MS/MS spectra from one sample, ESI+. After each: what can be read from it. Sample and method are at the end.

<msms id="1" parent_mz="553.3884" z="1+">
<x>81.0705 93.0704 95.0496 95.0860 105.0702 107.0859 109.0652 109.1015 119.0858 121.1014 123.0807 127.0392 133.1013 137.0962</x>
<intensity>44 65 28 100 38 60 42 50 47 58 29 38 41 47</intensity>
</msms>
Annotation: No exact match. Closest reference: Cucurbitacin IIb, CC(C)(O)CCC(=O)C(C)(O)C1C(O)CC2(C)C3CC=C4C(CC(O)C(O)C4(C)C)C3(C)C(=O)CC12C ([M+H-2H2O]+ 485.3262), shifted by +68.0626 (+C5H8). Ion formula C35H53O5+. The link is tentative. Eluted at 798 s.
Peaks:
- 81.0705 = C6H9+
- 93.0704 = C7H9+
- 95.0496 = C6H7O+
- 95.0860 = C7H11+
- 105.0702 = C8H9+
- 107.0859 = C8H11+
- 109.0652 = C7H9O+
- 109.1015 = C8H13+
- 119.0858 = C9H11+
- 121.1014 = C9H13+
- 123.0807 = C8H11O+
- 133.1013 = C10H13+
- 137.0962 = C9H13O+

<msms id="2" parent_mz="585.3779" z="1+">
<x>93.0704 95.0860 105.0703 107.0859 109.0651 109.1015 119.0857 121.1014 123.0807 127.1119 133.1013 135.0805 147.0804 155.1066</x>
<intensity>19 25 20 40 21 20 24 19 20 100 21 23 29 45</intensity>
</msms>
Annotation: Composition C35H53O7+; not identified further. Eluted at 747 s.
Peaks:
- 93.0704 = C7H9+
- 95.0860 = C7H11+
- 105.0703 = C8H9+
- 107.0859 = C8H11+
- 109.0651 = C7H9O+
- 109.1015 = C8H13+
- 119.0857 = C9H11+
- 121.1014 = C9H13+
- 123.0807 = C8H11O+
- 127.1119 = C8H15O+
- 133.1013 = C10H13+
- 135.0805 = C9H11O+
- 147.0804 = C10H11O+
- 155.1066 = C9H15O2+

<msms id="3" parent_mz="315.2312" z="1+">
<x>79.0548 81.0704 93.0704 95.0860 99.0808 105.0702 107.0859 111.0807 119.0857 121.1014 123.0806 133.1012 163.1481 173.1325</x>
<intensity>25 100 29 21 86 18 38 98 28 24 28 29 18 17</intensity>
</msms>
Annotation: Tentative composition C21H31O2+. Eluted at 735 s.
Peaks:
- 79.0548 = C6H7+
- 81.0704 = C6H9+
- 93.0704 = C7H9+
- 95.0860 = C7H11+
- 99.0808 = C6H11O+
- 105.0702 = C8H9+
- 107.0859 = C8H11+
- 111.0807 = C7H11O+
- 119.0857 = C9H11+ (C12H20O2 lost)
- 121.1014 = C9H13+ (C12H18O2 lost)
- 123.0806 = C8H11O+ (C13H20O lost)
- 133.1012 = C10H13+ (C11H18O2 lost)
- 163.1481 = C12H19+ (C9H12O2 lost)
- 173.1325 = C13H17+ (C8H14O2 lost)

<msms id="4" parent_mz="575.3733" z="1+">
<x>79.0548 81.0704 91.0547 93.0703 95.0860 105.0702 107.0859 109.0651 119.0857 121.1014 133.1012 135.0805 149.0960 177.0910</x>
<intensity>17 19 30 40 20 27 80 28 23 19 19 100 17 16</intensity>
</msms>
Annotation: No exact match. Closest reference: Enoxolone, CC1(C(=O)O)CCC2(C)CCC3(C)C(=C2C1)CC(=O)C1C2(C)CCC(O)C(C)(C)C2CCC13C ([M+H]+ 471.3469), shifted by +104.0262 (+C7H4O). Likely C37H50O5, observed as [M+H]+. The formula is firmer than the structure. Eluted at 731 s.
Peaks:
- 79.0548 = C6H7+
- 81.0704 = C6H9+
- 91.0547 = C7H7+
- 93.0703 = C7H9+
- 95.0860 = C7H11+
- 105.0702 = C8H9+
- 107.0859 = C8H11+
- 109.0651 = C7H9O+
- 119.0857 = C9H11+
- 121.1014 = C9H13+
- 133.1012 = C10H13+
- 135.0805 = C9H11O+
- 149.0960 = C10H13O+

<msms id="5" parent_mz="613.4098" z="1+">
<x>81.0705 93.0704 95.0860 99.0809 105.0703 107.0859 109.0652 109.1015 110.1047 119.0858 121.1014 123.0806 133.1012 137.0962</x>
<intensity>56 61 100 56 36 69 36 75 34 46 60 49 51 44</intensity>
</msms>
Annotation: C37H57O7+; most likely C37H56O7 as [M+H]+. No structure assigned. Eluted at 842 s.
Peaks:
- 81.0705 = C6H9+
- 93.0704 = C7H9+
- 95.0860 = C7H11+
- 99.0809 = C6H11O+
- 105.0703 = C8H9+
- 107.0859 = C8H11+
- 109.0652 = C7H9O+
- 109.1015 = C8H13+
- 119.0858 = C9H11+
- 121.1014 = C9H13+
- 123.0806 = C8H11O+
- 133.1012 = C10H13+
- 137.0962 = C9H13O+

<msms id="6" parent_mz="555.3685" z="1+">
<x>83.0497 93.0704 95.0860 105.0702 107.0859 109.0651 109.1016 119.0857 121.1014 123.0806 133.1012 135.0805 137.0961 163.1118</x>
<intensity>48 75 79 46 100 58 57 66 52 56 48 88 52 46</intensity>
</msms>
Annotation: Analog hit: Alisol C monoacetate | CC(=O)OC(CC(C)C1=C2CC(O)C3C4(C)CCC(=O)C(C)(C)C4CCC3(C)C2(C)CC1=O)C1OC1(C)C | [M+H]+ | delta +26.0157 | +C2H2. So [M+H]+ of C34H50O6. Most simply C2H2 more (two carbons and a double bond), position undetermined. The scaffold is a hypothesis. Eluted at 722 s.
Peaks:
- 93.0704 = C7H9+
- 95.0860 = C7H11+
- 105.0702 = C8H9+
- 107.0859 = C8H11+
- 109.0651 = C7H9O+
- 109.1016 = C8H13+
- 119.0857 = C9H11+
- 121.1014 = C9H13+
- 123.0806 = C8H11O+
- 133.1012 = C10H13+
- 135.0805 = C9H11O+
- 137.0961 = C9H13O+
- 163.1118 = C11H15O+

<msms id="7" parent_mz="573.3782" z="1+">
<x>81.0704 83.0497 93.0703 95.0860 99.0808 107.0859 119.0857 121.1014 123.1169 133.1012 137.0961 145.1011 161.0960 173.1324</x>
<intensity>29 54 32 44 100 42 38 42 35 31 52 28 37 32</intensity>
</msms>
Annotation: Level 3: related to the [M+H]+ ion of carbenoxolone, CC1(C(=O)O)CCC2(C)CCC3(C)C(=CC(=O)C4C5(C)CCC(OC(=O)CCC(=O)O)C(C)(C)C5CCC43C)C2C1, with +H2 (+2.0157 Da). Ion C34H53O7+, neutral C34H52O7. The scaffold is a hypothesis. Eluted at 753 s.
Peaks:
- 81.0704 = C6H9+
- 83.0497 = C5H7O+
- 93.0703 = C7H9+
- 95.0860 = C7H11+
- 107.0859 = C8H11+
- 119.0857 = C9H11+
- 121.1014 = C9H13+
- 123.1169 = C9H15+
- 133.1012 = C10H13+
- 137.0961 = C9H13O+
- 145.1011 = C11H13+
- 161.0960 = C11H13O+
- 173.1324 = C13H17+

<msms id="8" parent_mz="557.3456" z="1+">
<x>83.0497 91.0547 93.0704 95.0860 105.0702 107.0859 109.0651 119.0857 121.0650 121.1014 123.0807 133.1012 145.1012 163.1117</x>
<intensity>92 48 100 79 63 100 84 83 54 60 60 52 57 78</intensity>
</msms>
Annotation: Level 3: related to the [M+H]+ ion of Enoxolone, CC1(C(=O)O)CCC2(C)CCC3(C)C(=C2C1)CC(=O)C1C2(C)CCC(O)C(C)(C)C2CCC13C, with +C3H2O3 (+86.0004 Da). Formula C33H48O7, [M+H]+. The scaffold is a hypothesis. Eluted at 723 s.
Peaks:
- 83.0497 = C5H7O+
- 91.0547 = C7H7+
- 93.0704 = C7H9+
- 95.0860 = C7H11+
- 105.0702 = C8H9+
- 107.0859 = C8H11+
- 109.0651 = C7H9O+
- 119.0857 = C9H11+
- 121.0650 = C8H9O+
- 121.1014 = C9H13+
- 123.0807 = C8H11O+
- 133.1012 = C10H13+
- 145.1012 = C11H13+

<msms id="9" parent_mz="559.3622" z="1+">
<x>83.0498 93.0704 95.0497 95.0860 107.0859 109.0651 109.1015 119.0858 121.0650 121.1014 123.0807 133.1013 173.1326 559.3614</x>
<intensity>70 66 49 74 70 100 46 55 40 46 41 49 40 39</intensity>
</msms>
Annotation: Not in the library, but it fragments like carbenoxolone (CC1(C(=O)O)CCC2(C)CCC3(C)C(=CC(=O)C4C5(C)CCC(OC(=O)CCC(=O)O)C(C)(C)C5CCC43C)C2C1) offset by -12.0000 = -C. Likely C33H50O7, observed as [M+H]+. Treat the relationship as a lead only. Eluted at 764 s.
Peaks:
- 83.0498 = C5H7O+
- 93.0704 = C7H9+
- 95.0497 = C6H7O+
- 95.0860 = C7H11+
- 107.0859 = C8H11+
- 109.0651 = C7H9O+
- 109.1015 = C8H13+
- 119.0858 = C9H11+
- 121.0650 = C8H9O+
- 121.1014 = C9H13+
- 123.0807 = C8H11O+
- 133.1013 = C10H13+
- 173.1326 = C13H17+
- 559.3614 = C33H51O7+ precursor

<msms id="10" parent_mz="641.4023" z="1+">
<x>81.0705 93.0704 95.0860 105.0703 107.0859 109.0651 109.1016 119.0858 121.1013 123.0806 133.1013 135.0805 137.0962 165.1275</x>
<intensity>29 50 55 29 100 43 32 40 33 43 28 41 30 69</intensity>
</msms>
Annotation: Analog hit: carbenoxolone | CC1(C(=O)O)CCC2(C)CCC3(C)C(=CC(=O)C4C5(C)CCC(OC(=O)CCC(=O)O)C(C)(C)C5CCC43C)C2C1 | [M+H]+ | delta +70.0419 | +C4H6O. Likely C38H56O8, observed as [M+H]+. Treat the relationship as a lead only. Eluted at 781 s.
Peaks:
- 81.0705 = C6H9+
- 93.0704 = C7H9+
- 95.0860 = C7H11+
- 105.0703 = C8H9+
- 107.0859 = C8H11+
- 109.0651 = C7H9O+
- 109.1016 = C8H13+
- 119.0858 = C9H11+
- 121.1013 = C9H13+
- 123.0806 = C8H11O+
- 133.1013 = C10H13+
- 135.0805 = C9H11O+
- 137.0962 = C9H13O+
- 165.1275 = C11H17O+

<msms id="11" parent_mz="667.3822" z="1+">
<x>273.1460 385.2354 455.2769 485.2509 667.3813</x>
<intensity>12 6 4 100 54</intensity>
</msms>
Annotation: C37H56NaO9+; most likely C37H56O9 as [M+Na]+. No structure assigned. Eluted at 739 s.
Peaks:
- 273.1460 = C15H22NaO3+
- 385.2354 = C22H34NaO4+
- 455.2769 = C26H40NaO5+
- 485.2509 = C26H38NaO7+ (C11H18O2 lost)
- 667.3813 = C37H56NaO9+ precursor

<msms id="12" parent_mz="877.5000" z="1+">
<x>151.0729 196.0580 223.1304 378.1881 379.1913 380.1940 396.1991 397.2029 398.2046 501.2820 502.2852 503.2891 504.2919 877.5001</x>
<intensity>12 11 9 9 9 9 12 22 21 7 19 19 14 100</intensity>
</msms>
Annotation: Unknown. Eluted at 734 s.

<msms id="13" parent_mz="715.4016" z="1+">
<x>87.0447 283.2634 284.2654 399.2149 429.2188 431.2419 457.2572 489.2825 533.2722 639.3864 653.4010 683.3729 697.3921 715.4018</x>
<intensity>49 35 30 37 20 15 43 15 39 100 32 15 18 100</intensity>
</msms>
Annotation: Level 4: C36H53F2N8O3P | [M+H]+. Eluted at 866 s.

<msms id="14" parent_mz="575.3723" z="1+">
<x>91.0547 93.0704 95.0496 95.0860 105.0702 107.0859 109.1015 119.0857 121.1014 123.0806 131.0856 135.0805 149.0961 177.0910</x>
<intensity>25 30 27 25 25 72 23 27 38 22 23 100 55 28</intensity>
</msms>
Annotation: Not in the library, but it fragments like Enoxolone (CC1(C(=O)O)CCC2(C)CCC3(C)C(=C2C1)CC(=O)C1C2(C)CCC(O)C(C)(C)C2CCC13C) offset by +104.0262 = +C7H4O. So [M+H]+ of C37H50O5. The link is tentative. Eluted at 757 s.
Peaks:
- 91.0547 = C7H7+
- 93.0704 = C7H9+
- 95.0496 = C6H7O+
- 95.0860 = C7H11+
- 105.0702 = C8H9+
- 107.0859 = C8H11+
- 109.1015 = C8H13+
- 119.0857 = C9H11+
- 121.1014 = C9H13+
- 123.0806 = C8H11O+
- 131.0856 = C10H11+
- 135.0805 = C9H11O+
- 149.0961 = C10H13O+

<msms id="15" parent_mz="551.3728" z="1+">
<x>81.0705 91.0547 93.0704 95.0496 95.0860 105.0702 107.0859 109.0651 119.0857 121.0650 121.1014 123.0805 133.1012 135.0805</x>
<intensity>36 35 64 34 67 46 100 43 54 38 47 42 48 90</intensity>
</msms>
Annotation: Composition C35H51O5+; not identified further. Eluted at 730 s.
Peaks:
- 81.0705 = C6H9+
- 91.0547 = C7H7+
- 93.0704 = C7H9+
- 95.0496 = C6H7O+
- 95.0860 = C7H11+
- 105.0702 = C8H9+
- 107.0859 = C8H11+
- 109.0651 = C7H9O+
- 119.0857 = C9H11+
- 121.0650 = C8H9O+
- 121.1014 = C9H13+
- 123.0805 = C8H11O+
- 133.1012 = C10H13+
- 135.0805 = C9H11O+

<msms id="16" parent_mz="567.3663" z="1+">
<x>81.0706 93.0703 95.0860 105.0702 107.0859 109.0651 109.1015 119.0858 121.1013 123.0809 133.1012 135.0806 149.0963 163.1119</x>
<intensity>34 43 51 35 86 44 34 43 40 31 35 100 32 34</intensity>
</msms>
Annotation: Level 4: C35H50O6 | [M+H]+. Eluted at 732 s.
Peaks:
- 81.0706 = C6H9+
- 93.0703 = C7H9+
- 95.0860 = C7H11+
- 105.0702 = C8H9+
- 107.0859 = C8H11+
- 109.0651 = C7H9O+
- 109.1015 = C8H13+
- 119.0858 = C9H11+
- 121.1013 = C9H13+
- 123.0809 = C8H11O+
- 133.1012 = C10H13+
- 135.0806 = C9H11O+
- 149.0963 = C10H13O+
- 163.1119 = C11H15O+

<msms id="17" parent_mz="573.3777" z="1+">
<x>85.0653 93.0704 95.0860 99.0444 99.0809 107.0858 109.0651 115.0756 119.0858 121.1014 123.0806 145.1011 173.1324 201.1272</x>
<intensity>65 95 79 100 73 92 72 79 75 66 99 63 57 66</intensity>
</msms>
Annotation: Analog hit: Alisol C monoacetate | CC(=O)OC(CC(C)C1=C2CC(O)C3C4(C)CCC(=O)C(C)(C)C4CCC3(C)C2(C)CC1=O)C1OC1(C)C | [M+H]+ | delta +44.0262 | +C2H4O. Ion C34H53O7+, neutral C34H52O7. Treat the relationship as a lead only. Eluted at 729 s.
Peaks:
- 93.0704 = C7H9+
- 95.0860 = C7H11+
- 99.0444 = C5H7O2+
- 99.0809 = C6H11O+
- 107.0858 = C8H11+
- 109.0651 = C7H9O+
- 115.0756 = C6H11O2+
- 119.0858 = C9H11+
- 121.1014 = C9H13+
- 123.0806 = C8H11O+
- 145.1011 = C11H13+
- 173.1324 = C13H17+
- 201.1272 = C14H17O+

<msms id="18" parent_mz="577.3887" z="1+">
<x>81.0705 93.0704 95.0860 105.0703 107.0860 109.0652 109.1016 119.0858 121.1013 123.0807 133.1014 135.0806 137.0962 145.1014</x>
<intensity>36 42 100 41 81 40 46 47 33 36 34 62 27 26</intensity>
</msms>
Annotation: Level 3: related to the [M+H]+ ion of a known compound, CC(C(O)C=CC(C)(C)O)C1CCC2(C)C3C(=O)C=C4C(CCC(O)C4(C)C)C3(C)CCC12C, with +C7H4O (+104.0262 Da). Ion C37H53O5+, neutral C37H52O5. The scaffold is a hypothesis. Eluted at 812 s.
Peaks:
- 81.0705 = C6H9+
- 93.0704 = C7H9+
- 95.0860 = C7H11+
- 105.0703 = C8H9+
- 107.0860 = C8H11+
- 109.0652 = C7H9O+
- 109.1016 = C8H13+
- 119.0858 = C9H11+
- 121.1013 = C9H13+
- 133.1014 = C10H13+
- 135.0806 = C9H11O+
- 145.1014 = C11H13+

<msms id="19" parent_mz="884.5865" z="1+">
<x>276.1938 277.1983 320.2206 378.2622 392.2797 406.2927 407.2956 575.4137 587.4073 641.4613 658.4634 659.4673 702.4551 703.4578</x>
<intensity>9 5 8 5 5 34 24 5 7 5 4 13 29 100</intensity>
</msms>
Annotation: Unknown. Eluted at 833 s.

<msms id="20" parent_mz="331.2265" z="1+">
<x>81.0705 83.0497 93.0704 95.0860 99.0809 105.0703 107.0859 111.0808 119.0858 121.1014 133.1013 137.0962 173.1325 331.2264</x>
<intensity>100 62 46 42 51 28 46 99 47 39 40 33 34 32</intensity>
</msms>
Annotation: C21H31O3+; most likely C21H30O3 as [M+H]+. No structure assigned. Eluted at 752 s.
Peaks:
- 81.0705 = C6H9+
- 83.0497 = C5H7O+
- 93.0704 = C7H9+
- 95.0860 = C7H11+
- 99.0809 = C6H11O+
- 105.0703 = C8H9+
- 107.0859 = C8H11+
- 111.0808 = C7H11O+
- 119.0858 = C9H11+
- 121.1014 = C9H13+
- 133.1013 = C10H13+ (C11H18O3 lost)
- 137.0962 = C9H13O+ (C12H18O2 lost)
- 173.1325 = C13H17+ (C8H14O3 lost)
- 331.2264 = C21H31O3+ precursor

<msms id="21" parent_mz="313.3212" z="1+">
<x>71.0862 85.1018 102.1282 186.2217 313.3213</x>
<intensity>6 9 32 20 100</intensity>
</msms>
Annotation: C19H41N2O+; most likely C19H40N2O as [M+H]+. No structure assigned. Likely class: Organic carbonic acids and derivatives. Eluted at 870 s.
Possible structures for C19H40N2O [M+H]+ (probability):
- 1-dodecyl-3-hexylurea, CCCCCCCCCCCCNC(=O)NCCCCCC (37%)
- other (63%)
Peaks:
- 71.0862 = C5H11+
- 85.1018 = C6H13+
- 102.1282 = C6H16N+
- 186.2217 = C12H28N+ (C7H13NO lost)
- 313.3213 = C19H41N2O+ precursor

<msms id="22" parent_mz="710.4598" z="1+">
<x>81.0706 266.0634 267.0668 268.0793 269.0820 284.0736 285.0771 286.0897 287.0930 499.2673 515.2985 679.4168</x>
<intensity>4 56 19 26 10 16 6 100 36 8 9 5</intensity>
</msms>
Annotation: Unassigned. Eluted at 850 s.

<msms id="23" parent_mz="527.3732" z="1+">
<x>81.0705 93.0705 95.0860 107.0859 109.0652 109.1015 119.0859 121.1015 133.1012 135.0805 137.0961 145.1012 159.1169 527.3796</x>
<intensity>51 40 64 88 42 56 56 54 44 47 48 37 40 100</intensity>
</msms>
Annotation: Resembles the [M+H]+ spectrum of a known compound (CC1(C(=O)O)CCC2(C)CCC3(C)C(=C2C1)CC(=O)C1C2(C)CCC(=O)C(C)(C)C2CCC13C, m/z 469.3312); the precursor differs by +C3H6O. So [M+H]+ of C33H50O5. Treat the relationship as a lead only. Eluted at 824 s.
Peaks:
- 81.0705 = C6H9+
- 93.0705 = C7H9+
- 95.0860 = C7H11+
- 107.0859 = C8H11+
- 109.0652 = C7H9O+
- 109.1015 = C8H13+
- 119.0859 = C9H11+
- 121.1015 = C9H13+
- 133.1012 = C10H13+
- 135.0805 = C9H11O+
- 137.0961 = C9H13O+
- 145.1012 = C11H13+
- 159.1169 = C12H15+
- 527.3796 = C33H51O5+ precursor

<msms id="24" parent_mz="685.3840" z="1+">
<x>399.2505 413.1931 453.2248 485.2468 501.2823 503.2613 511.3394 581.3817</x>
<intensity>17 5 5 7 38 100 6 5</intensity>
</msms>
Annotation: No annotation. Eluted at 774 s.

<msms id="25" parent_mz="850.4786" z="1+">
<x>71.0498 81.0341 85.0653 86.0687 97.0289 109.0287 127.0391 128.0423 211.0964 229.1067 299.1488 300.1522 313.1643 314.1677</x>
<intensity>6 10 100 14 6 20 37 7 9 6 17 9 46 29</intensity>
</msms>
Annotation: C41H72NO17+; most likely C41H68O17 as [M+NH4]+. No structure assigned. Likely class: Saccharolipids. Eluted at 818 s.
Possible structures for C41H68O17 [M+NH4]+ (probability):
- CC(C)CC(=O)OCC1OC(OC2(COC(=O)CC(C)C)OC(OC(=O)CC(C)C)C(OC(=O)CC(C)C)C2OC(=O)CC(C)C)C(OC(=O)CC(C)C)C(O)C1O (8%)
- CC(C)CC(=O)OCC1(OC2OC(CO)C(OC(=O)CC(C)C)C(O)C2OC(=O)CC(C)C)OC(OC(=O)CC(C)C)C(OC(=O)CC(C)C)C1OC(=O)CC(C)C (4%)
- CC(C)CC(=O)OCC1(OC2OC(CO)C(O)C(OC(=O)CC(C)C)C2OC(=O)CC(C)C)OC(OC(=O)CC(C)C)C(OC(=O)CC(C)C)C1OC(=O)CC(C)C (3%)
- other (85%)
Peaks:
- 71.0498 = C4H7O+
- 81.0341 = C5H5O+
- 85.0653 = C5H9O+
- 97.0289 = C5H5O2+
- 109.0287 = C6H5O2+
- 127.0391 = C6H7O3+
- 211.0964 = C11H15O4+
- 229.1067 = C11H17O5+
- 299.1488 = C15H23O6+
- 313.1643 = C16H25O6+
- 314.1677 = C23H22O+•

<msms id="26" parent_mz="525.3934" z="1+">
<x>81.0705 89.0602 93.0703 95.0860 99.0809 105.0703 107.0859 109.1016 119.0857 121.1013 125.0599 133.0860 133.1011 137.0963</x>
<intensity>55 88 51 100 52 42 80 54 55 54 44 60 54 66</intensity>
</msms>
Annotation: Composition C34H53O4+; not identified further. Eluted at 815 s.
Peaks:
- 81.0705 = C6H9+
- 93.0703 = C7H9+
- 95.0860 = C7H11+
- 99.0809 = C6H11O+
- 105.0703 = C8H9+
- 107.0859 = C8H11+
- 109.1016 = C8H13+
- 119.0857 = C9H11+
- 121.1013 = C9H13+
- 125.0599 = C7H9O2+
- 133.1011 = C10H13+
- 137.0963 = C9H13O+

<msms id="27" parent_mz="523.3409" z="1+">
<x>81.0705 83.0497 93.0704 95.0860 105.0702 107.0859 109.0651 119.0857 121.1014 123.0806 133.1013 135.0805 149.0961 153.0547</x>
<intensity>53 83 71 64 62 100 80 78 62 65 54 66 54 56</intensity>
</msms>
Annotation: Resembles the [M+H]+ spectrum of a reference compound (C#CCOC(=O)C1(C)CCC2(C)CCC3(C)C(=C2C1)CC(=O)C1C2(C)CCC(OC(C)=O)C(C)(C)C2CCC13C, m/z 551.3731); the precursor differs by -C2H4. Ion C33H47O5+, neutral C33H46O5. The scaffold is a hypothesis. Eluted at 736 s.
Peaks:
- 81.0705 = C6H9+
- 83.0497 = C5H7O+
- 93.0704 = C7H9+
- 95.0860 = C7H11+
- 105.0702 = C8H9+
- 107.0859 = C8H11+
- 109.0651 = C7H9O+
- 119.0857 = C9H11+
- 121.1014 = C9H13+
- 123.0806 = C8H11O+
- 133.1013 = C10H13+
- 135.0805 = C9H11O+
- 149.0961 = C10H13O+

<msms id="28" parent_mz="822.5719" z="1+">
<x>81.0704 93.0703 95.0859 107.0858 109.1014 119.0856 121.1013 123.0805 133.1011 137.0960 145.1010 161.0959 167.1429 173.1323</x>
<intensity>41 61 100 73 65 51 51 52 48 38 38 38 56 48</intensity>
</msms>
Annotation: Ion C46H80NO11+; neutral C46H76O11, RDBE 9; structure open. Eluted at 872 s.
Peaks:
- 81.0704 = C6H9+
- 93.0703 = C7H9+
- 95.0859 = C7H11+
- 107.0858 = C8H11+
- 109.1014 = C8H13+
- 119.0856 = C9H11+
- 121.1013 = C9H13+
- 123.0805 = C8H11O+
- 133.1011 = C10H13+
- 137.0960 = C9H13O+
- 145.1010 = C11H13+
- 161.0959 = C11H13O+
- 167.1429 = C11H19O+
- 173.1323 = C13H17+

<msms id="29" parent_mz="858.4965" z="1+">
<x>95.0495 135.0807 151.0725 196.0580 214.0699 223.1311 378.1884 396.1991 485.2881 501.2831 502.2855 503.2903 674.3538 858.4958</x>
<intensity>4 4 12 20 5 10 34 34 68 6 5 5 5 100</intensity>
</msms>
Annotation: C45H73NNaO13+; most likely C45H73NO13 as [M+Na]+. No structure assigned. Likely class: Macrolides and analogues. Eluted at 766 s.
Possible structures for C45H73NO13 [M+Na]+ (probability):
- CC=CC1OC(O)(C(C)C(O)C(C)C2OC(=O)C(OC)=CC(C)=CC(C)C(O)C(CC)CC(C)CC(C)=CC=CC2O)CC(OC2CC(O)C(OC(N)=O)C(C)O2)C1C (in silico) (15%)
- CC=CC1OC(C(C)C(O)C(C)C2OC(=O)C(OC)=CC(C)=CC(C)C(O)C(C)C(O)C(C)CC(C)=CC=CC2OC)CC(OC2CC(O)C(OC(N)=O)C(C)O2)C1C (7%)
- other (78%)
Peaks:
- 95.0495 = C6H7O+
- 135.0807 = C9H11O+
- 151.0725 = C7H12NaO2+
- 196.0580 = C7H11NNaO4+
- 214.0699 = C7H13NNaO5+
- 223.1311 = C11H20NaO3+
- 378.1884 = C18H29NNaO6+
- 396.1991 = C18H31NNaO7+
- 485.2881 = C27H42NaO6+
- 501.2831 = C27H42NaO7+
- 502.2855 = C21H44NO12+
- 858.4958 = C45H73NNaO13+ precursor

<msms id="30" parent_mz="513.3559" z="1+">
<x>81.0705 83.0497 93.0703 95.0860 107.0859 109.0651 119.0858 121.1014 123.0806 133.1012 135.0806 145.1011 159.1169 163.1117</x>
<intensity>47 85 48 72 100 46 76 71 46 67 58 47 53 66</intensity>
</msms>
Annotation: Composition C32H49O5+; not identified further. Likely class: Prenol lipids. Eluted at 753 s.
Peaks:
- 81.0705 = C6H9+
- 83.0497 = C5H7O+
- 93.0703 = C7H9+
- 95.0860 = C7H11+
- 107.0859 = C8H11+
- 109.0651 = C7H9O+
- 119.0858 = C9H11+
- 121.1014 = C9H13+
- 123.0806 = C8H11O+
- 133.1012 = C10H13+
- 135.0806 = C9H11O+
- 145.1011 = C11H13+
- 159.1169 = C12H15+
- 163.1117 = C11H15O+

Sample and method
Organism or sample type: Streptomyces scabies
Acquired on: Q Exactive
Run details: genotype: knockout; extract: methanol; medium: YMS
Dataset: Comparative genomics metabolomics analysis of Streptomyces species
Keywords: Clavulanic acid, Streptomyces, Microbial metabolomics
Accession: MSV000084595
